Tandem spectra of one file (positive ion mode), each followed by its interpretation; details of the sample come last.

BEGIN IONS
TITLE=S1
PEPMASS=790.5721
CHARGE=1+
790.570 136 C46H81NO7P+ (precursor)
184.073 999
86.097 67 C5H12N+
END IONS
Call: Lipid PC O-38:7 (C46H80NO7P, [M+H]+); chains and positions are not fixed. Retention 1441 s.

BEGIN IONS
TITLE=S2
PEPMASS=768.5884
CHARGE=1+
768.591 474 C44H83NO7P+ (precursor)
185.076 137
184.073 999
125.000 78 C2H6O4P+
86.097 93 C5H12N+
END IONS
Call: [M+H]+ of PC O-36:4, C44H82NO7P (rule-based lipid annotation). Retention 1424 s.

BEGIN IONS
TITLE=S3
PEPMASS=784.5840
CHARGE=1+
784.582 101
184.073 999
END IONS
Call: C44H83NO8P+; most likely C44H82NO8P as [M+H]+. No structure assigned. Likely class: Glycerophospholipids. Retention 1440 s.

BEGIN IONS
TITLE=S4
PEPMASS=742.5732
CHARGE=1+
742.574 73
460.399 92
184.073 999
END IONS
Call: C42H81NO7P+; most likely C42H80NO7P as [M+H]+. No structure assigned. Likely class: Glycerophospholipids. Retention 1421 s.

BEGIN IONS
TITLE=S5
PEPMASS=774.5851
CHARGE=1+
774.587 660 C46H80NO8+ (precursor)
772.572 281
178.107 61 C7H16NO4+
132.102 320 C6H14NO2+
104.107 999 C5H14NO+
END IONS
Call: Tentative composition C46H80NO8+. Retention 1254 s.

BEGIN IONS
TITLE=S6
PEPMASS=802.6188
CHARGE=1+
802.617 774 C48H84NO8+ (precursor)
800.602 150
184.072 67
178.107 62 C7H16NO4+
132.101 308 C6H14NO2+
104.107 999 C5H14NO+
END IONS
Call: C48H84NO8+; most likely C48H83NO8 as [M+H]+. No structure assigned. Likely class: Glycerolipids. Retention 1339 s.

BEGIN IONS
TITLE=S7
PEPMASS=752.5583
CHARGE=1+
392.292 354 C20H43NO4P+
361.273 651 C23H37O3+
294.315 159 C20H40N+
203.179 144 C15H23+
132.101 276 C6H14NO2+
119.085 154 C9H11+
104.107 999 C5H14NO+
95.085 201 C7H11+
91.054 158 C7H7+
81.070 177 C6H9+
END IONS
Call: Lipid PE O-38:5 (C43H78NO7P, [M+H]+); chains and positions are not fixed. Retention 1345 s.

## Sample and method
Sample origin: Orbicella faveolata
MS platform: impact II
Study design: Extracts of the stony coral Orbicella faveolata collected in the field at several reef sites and seasons, comparing corals healthy or affected by stony coral tissue loss disease (SCTLD). Some diseased corals were treated with amoxicillin, epoxy or both. The study explores metabolome differences linked to disease state and treatment.
Preparation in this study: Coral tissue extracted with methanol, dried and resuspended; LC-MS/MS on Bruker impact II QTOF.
This injection: material: coral tissue extract; setting: Sand; health: SCTLD present; time: Summer; treatment: amoxicillin
Title: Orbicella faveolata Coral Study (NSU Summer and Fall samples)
